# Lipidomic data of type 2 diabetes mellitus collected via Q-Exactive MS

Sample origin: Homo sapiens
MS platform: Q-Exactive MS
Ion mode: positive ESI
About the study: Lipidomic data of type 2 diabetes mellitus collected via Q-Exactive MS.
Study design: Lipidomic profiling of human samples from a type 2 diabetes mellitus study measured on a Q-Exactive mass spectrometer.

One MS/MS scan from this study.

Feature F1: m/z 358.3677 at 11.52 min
58.066   20 <C3H8N+>
71.086   1 <C5H11+>
88.022   3
89.061   2
91.055   2
92.021   10
94.027   2
95.086   2 <C7H11+>
121.929   1
124.110   1
282.314   16
283.320   3
284.331   24 <C19H42N+>
307.721   2
312.958   2
358.368   100 <C22H48NO2+ precursor>
Result: The ion is C22H48NO2+. Another ion of the same compound would help confirm this. (p = 0.94)
